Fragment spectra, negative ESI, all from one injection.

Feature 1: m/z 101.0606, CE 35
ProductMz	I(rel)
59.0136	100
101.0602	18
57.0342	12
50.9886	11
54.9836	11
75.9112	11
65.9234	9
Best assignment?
Ion C5H9O2-, likely [M-H]- of C5H10O2; structure open. Confidence 0.95. Elutes at 3.5 min.
Peak assignments: 57.0342 C3H5O- loss of C2H4O; 59.0136 C2H3O2- loss of C3H6; 101.0602 C5H9O2- (precursor)

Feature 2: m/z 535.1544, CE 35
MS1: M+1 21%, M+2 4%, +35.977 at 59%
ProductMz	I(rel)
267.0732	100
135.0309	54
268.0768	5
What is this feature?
Composition C20H23N8O10-; not identified further. Likely class: Purine nucleosides. Confidence 0.99. Elutes at 3.5 min.
Peak assignments: 135.0309 C5H3N4O-

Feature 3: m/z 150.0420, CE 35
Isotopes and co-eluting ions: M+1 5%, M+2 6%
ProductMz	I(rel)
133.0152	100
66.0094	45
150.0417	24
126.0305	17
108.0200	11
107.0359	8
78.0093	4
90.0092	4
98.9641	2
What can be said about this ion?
Level 2: guanine | C5H5N5O | [M-H]- | Nc1nc2nc[nH]c2c(=O)[nH]1. Compound class: Imidazopyrimidines. Elutes at 3.5 min.
Peak assignments: 78.0093 C3N3- loss of C2H4N2O; 90.0092 C4N3- loss of CH4N2O; 107.0359 C4H3N4- loss of HNCO; 108.0200 C4H2N3O- loss of CH2N2; 150.0417 C5H4N5O- (precursor)

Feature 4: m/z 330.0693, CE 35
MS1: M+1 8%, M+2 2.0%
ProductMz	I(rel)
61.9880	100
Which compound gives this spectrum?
Formula only (level 4): ion C10H12N5O8-; adduct uncertain. Elutes at 3.6 min.

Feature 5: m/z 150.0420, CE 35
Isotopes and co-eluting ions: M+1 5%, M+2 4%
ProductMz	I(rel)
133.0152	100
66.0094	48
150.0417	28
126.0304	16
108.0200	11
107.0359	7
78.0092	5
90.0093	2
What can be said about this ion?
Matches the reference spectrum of guanine. Formula C5H5N5O, ion [M-H]-, structure c1(=O)[nH]c(N)nc2nc[nH]c12. Belongs to Organoheterocyclic compounds > Imidazopyrimidines. Elutes at 3.6 min.
Peak assignments: 78.0092 C3N3- loss of C2H4N2O; 90.0093 C4N3- loss of CH4N2O; 107.0359 C4H3N4- loss of HNCO; 108.0200 C4H2N3O- loss of CH2N2; 150.0417 C5H4N5O- (precursor)

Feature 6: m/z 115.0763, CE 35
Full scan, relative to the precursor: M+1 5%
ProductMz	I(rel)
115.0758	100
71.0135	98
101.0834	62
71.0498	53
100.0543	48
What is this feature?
Composition C6H11O2-; not identified further. Confidence 0.96. Elutes at 3.7 min.
Peak assignments: 71.0135 C3H3O2- loss of C3H8; 71.0498 C4H7O- loss of C2H4O; 115.0758 C6H11O2- (precursor)

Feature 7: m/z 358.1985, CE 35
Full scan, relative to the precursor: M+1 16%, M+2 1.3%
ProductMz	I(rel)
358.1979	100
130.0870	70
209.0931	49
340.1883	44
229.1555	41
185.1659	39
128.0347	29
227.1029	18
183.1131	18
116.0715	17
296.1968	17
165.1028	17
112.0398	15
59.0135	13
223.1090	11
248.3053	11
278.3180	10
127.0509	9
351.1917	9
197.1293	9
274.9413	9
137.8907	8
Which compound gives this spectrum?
Ion C16H28N3O6-, likely [M-H]- of C16H29N3O6; structure open. Likely class: Carboxylic acids and derivatives. Confidence 0.98. Elutes at 3.7 min.
Candidates for C16H29N3O6 [M-H]-, with the chance of each: Glu-Val-Ile, CCC(C)C(NC(=O)C(NC(=O)C(N)CCC(=O)O)C(C)C)C(=O)O, p=10%; Glu-Val-Leu, CC(C)CC(NC(=O)C(NC(=O)C(N)CCC(=O)O)C(C)C)C(=O)O, p=10%; not listed, p=80%
Peak assignments: 59.0135 C2H3O2-; 112.0398 C5H6NO2-; 116.0715 C5H10NO2-; 127.0509 C5H7N2O2-; 128.0347 C5H6NO3-; 130.0870 C6H12NO2-; 165.1028 C9H13N2O-; 183.1131 C9H15N2O2-; 185.1659 C10H21N2O-; 197.1293 C10H17N2O2-; 209.0931 C10H13N2O3-; 227.1029 C10H15N2O4-; 229.1555 C11H21N2O3-; 296.1968 C15H26N3O3- loss of CH2O3; 358.1979 C16H28N3O6- (precursor)

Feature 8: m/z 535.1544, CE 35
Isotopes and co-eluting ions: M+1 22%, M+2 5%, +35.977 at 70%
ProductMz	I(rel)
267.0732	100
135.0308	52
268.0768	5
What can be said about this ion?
Composition C20H23N8O10-; not identified further. Likely class: Purine nucleosides. Confidence 0.99. Elutes at 3.7 min.
Peak assignments: 135.0308 C5H3N4O-

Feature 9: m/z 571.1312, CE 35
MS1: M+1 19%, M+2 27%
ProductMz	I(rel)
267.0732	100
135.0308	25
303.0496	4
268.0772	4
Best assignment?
Composition C20H24ClN8O10-; not identified further. Another ion of the same compound would help confirm this. Confidence 0.97. Elutes at 3.7 min.
Peak assignments: 135.0308 C5H3N4O-

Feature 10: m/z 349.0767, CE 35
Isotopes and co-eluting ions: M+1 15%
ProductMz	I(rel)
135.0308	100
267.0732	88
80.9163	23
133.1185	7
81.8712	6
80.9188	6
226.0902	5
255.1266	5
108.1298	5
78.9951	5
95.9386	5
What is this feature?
Unassigned. Elutes at 3.7 min.

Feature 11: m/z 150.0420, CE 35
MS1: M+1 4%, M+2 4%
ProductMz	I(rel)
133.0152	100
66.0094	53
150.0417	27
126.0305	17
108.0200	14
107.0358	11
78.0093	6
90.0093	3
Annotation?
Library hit: guanine; C5H5N5O; [M-H]-; Nc1nc2nc[nH]c2c(=O)[nH]1. (Organoheterocyclic compounds > Imidazopyrimidines). Elutes at 3.7 min.
Peak assignments: 78.0093 C3N3- loss of C2H4N2O; 90.0093 C4N3- loss of CH4N2O; 107.0358 C4H3N4- loss of HNCO; 108.0200 C4H2N3O- loss of CH2N2; 150.0417 C5H4N5O- (precursor)

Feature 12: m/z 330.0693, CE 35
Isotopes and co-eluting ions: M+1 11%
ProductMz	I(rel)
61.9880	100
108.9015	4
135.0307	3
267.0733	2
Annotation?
Precursor ion composition C10H12N5O8-; no structure assigned. Elutes at 3.7 min.

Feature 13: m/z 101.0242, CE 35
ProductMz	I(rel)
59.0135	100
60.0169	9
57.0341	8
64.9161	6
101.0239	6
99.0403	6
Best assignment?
Composition C4H5O3-; not identified further. Confidence 0.97. Elutes at 3.7 min.
Peak assignments: 57.0341 C3H5O- loss of CO2; 59.0135 C2H3O2- loss of C2H2O; 101.0239 C4H5O3- (precursor)

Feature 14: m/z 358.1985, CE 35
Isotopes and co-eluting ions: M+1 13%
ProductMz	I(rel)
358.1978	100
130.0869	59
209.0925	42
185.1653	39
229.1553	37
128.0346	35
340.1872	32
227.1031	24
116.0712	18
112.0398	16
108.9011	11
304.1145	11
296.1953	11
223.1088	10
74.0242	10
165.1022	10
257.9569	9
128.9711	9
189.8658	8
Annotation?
Ion C16H28N3O6-, likely [M-H]- of C16H29N3O6; structure open. Likely class: Carboxylic acids and derivatives. Confidence 0.98. Elutes at 3.8 min.
Candidates for C16H29N3O6 [M-H]-, with the chance of each: Glu-Val-Ile, CCC(C)C(NC(=O)C(NC(=O)C(N)CCC(=O)O)C(C)C)C(=O)O, p=10%; Glu-Val-Leu, CC(C)CC(NC(=O)C(NC(=O)C(N)CCC(=O)O)C(C)C)C(=O)O, p=10%; not listed, p=80%
Peak assignments: 74.0242 C2H4NO2-; 112.0398 C5H6NO2-; 116.0712 C5H10NO2-; 128.0346 C5H6NO3-; 130.0869 C6H12NO2-; 165.1022 C9H13N2O-; 185.1653 C10H21N2O-; 209.0925 C10H13N2O3-; 223.1088 C11H15N2O3-; 227.1031 C10H15N2O4-; 229.1553 C11H21N2O3-; 340.1872 C16H26N3O5- loss of H2O; 358.1978 C16H28N3O6- (precursor)

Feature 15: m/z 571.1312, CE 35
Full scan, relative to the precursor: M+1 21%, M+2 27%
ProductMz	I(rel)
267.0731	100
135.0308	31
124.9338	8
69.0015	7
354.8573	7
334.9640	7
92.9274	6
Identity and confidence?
Composition C20H24ClN8O10-; not identified further. Another ion of the same compound would help confirm this. Confidence 0.93. Elutes at 3.8 min.
Peak assignments: 135.0308 C5H3N4O-

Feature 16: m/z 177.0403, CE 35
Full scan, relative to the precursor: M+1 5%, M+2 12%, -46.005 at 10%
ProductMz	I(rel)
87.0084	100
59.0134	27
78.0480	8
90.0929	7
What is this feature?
Composition C6H9O6-; not identified further. Confidence 1.00. Elutes at 3.8 min.
Peak assignments: 59.0134 C2H3O2-; 87.0084 C3H3O3- loss of C3H6O3

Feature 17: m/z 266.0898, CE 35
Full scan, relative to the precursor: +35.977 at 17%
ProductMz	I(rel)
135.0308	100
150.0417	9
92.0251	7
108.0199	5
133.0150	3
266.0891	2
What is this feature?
Ion C10H12N5O4-, likely [M-H]- of C10H13N5O4; structure open. Likely class: Purine nucleosides. Confidence 1.00. Elutes at 3.8 min.
Candidates for C10H13N5O4 [M-H]-, with the chance of each: 2'-Deoxyguanosine, N=c1nc(O)c2ncn(C3CC(O)C(CO)O3)c2[nH]1, p=8%; NC1C(O)C(CO)OC1n1cnc2c(=O)[nH]cnc21, p=5%; Nc1nc2c(ncn2CC2(CO)OC2CO)c(=O)[nH]1, p=4%; not listed, p=83%
Peak assignments: 92.0251 C4H2N3-; 108.0199 C4H2N3O-; 135.0308 C5H3N4O-; 150.0417 C5H4N5O-; 266.0891 C10H12N5O4- (precursor)

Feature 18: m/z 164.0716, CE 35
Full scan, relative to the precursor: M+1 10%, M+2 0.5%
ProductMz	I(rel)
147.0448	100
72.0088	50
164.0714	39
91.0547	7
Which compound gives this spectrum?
Phenylalanine, NC(Cc1ccccc1)C(=O)O; C9H11NO2, [M-H]-. No standard was run. Likely class: Carboxylic acids and derivatives. Confidence 0.97. Elutes at 3.8 min.
Candidates for C9H11NO2 [M-H]-, with the chance of each: Phenylalanine, NC(Cc1ccccc1)C(=O)O, p=97%; not listed, p=3%
Peak assignments: 72.0088 C2H2NO2- loss of C7H8; 91.0547 C7H7- (piece *Cc1ccccc1); 147.0448 C9H7O2- loss of NH3; 164.0714 C9H10NO2- (precursor)

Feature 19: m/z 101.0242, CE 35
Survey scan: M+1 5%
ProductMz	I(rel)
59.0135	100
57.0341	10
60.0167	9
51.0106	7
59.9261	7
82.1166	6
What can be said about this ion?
Composition C4H5O3-; not identified further. Confidence 0.97. Elutes at 3.8 min.
Peak assignments: 57.0341 C3H5O- loss of CO2; 59.0135 C2H3O2- loss of C2H2O

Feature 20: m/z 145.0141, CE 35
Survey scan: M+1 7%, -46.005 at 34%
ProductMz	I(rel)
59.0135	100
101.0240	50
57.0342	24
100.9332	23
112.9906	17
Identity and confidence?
Composition C5H5O5-; not identified further. Confidence 0.99. Elutes at 3.8 min.
Peak assignments: 57.0342 C3H5O- loss of C2O4; 59.0135 C2H3O2- loss of C3H2O3; 101.0240 C4H5O3- loss of CO2

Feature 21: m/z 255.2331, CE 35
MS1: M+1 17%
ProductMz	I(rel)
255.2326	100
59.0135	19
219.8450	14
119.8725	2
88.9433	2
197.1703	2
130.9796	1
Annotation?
Composition C16H31O2-; not identified further. Confidence 0.92. Elutes at 3.8 min.
Candidates for C16H32O2 [M-H]-, with the chance of each: tetradecan-2-yl acetate, CCCCCCCCCCCCC(C)OC(C)=O, p=8%; Tetradecyl acetate, CCCCCCCCCCCCCCOC(C)=O, p=5%; tetradecan-6-yl acetate, CCCCCCCCC(CCCCC)OC(C)=O, p=4%; tetradecan-7-yl acetate, CCCCCCCC(CCCCCC)OC(C)=O, p=4%; not listed, p=79%
Peak assignments: 59.0135 C2H3O2-; 255.2326 C16H31O2- (precursor)

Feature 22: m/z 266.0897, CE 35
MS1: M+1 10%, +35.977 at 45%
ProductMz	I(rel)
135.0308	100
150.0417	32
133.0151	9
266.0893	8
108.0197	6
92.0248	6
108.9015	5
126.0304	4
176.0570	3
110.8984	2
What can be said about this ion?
Ion C10H12N5O4-, likely [M-H]- of C10H13N5O4; structure open. Likely class: Purine nucleosides. Confidence 1.00. Elutes at 3.9 min.
Candidates for C10H13N5O4 [M-H]-, with the chance of each: 2'-Deoxyguanosine, N=c1nc(O)c2ncn(C3CC(O)C(CO)O3)c2[nH]1, p=8%; NC1C(O)C(CO)OC1n1cnc2c(=O)[nH]cnc21, p=5%; Nc1nc2c(ncn2CC2(CO)OC2CO)c(=O)[nH]1, p=4%; not listed, p=83%
Peak assignments: 92.0248 C4H2N3-; 108.0197 C4H2N3O-; 135.0308 C5H3N4O-; 150.0417 C5H4N5O-; 266.0893 C10H12N5O4- (precursor)

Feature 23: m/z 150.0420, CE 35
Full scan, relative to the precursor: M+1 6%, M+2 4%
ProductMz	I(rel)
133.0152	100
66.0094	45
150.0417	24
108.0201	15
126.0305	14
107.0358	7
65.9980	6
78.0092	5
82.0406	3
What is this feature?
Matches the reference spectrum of guanine. Formula C5H5N5O, ion [M-H]-, structure Nc1nc2nc[nH]c2c(=O)[nH]1. Class: Imidazopyrimidines. Co-elutes with scan 22, which gives this ion as a fragment: possibly formed in the source. Elutes at 3.9 min.
Peak assignments: 78.0092 C3N3- loss of C2H4N2O; 82.0406 C3H4N3- loss of C2N2O; 107.0358 C4H3N4- loss of HNCO; 108.0201 C4H2N3O- loss of CH2N2; 150.0417 C5H4N5O- (precursor)

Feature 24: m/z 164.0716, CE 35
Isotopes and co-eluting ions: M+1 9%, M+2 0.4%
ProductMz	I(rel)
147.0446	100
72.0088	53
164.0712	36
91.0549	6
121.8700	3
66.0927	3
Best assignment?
Phenylalanine, NC(Cc1ccccc1)C(=O)O; C9H11NO2, [M-H]-. No standard was run. Likely class: Carboxylic acids and derivatives. Confidence 0.97. Elutes at 3.9 min.
Candidates for C9H11NO2 [M-H]-, with the chance of each: Phenylalanine, NC(Cc1ccccc1)C(=O)O, p=97%; not listed, p=3%
Peak assignments: 72.0088 C2H2NO2- loss of C7H8; 91.0549 C7H7- (piece *Cc1ccccc1); 147.0446 C9H7O2- loss of NH3; 164.0712 C9H10NO2- (precursor)

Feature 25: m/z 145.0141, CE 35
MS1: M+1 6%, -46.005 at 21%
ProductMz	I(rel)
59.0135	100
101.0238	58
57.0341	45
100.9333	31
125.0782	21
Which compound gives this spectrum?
Composition C5H5O5-; not identified further. Confidence 0.99. Elutes at 3.9 min.
Peak assignments: 57.0341 C3H5O- loss of C2O4; 59.0135 C2H3O2- loss of C3H2O3; 101.0238 C4H5O3- loss of CO2

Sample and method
Organism: Vibrio cholerae
Acquired on: Thermo Fusion Orbitrap
Material: bacterial cells
Method: hilic neg
Strain: N16961 background
Run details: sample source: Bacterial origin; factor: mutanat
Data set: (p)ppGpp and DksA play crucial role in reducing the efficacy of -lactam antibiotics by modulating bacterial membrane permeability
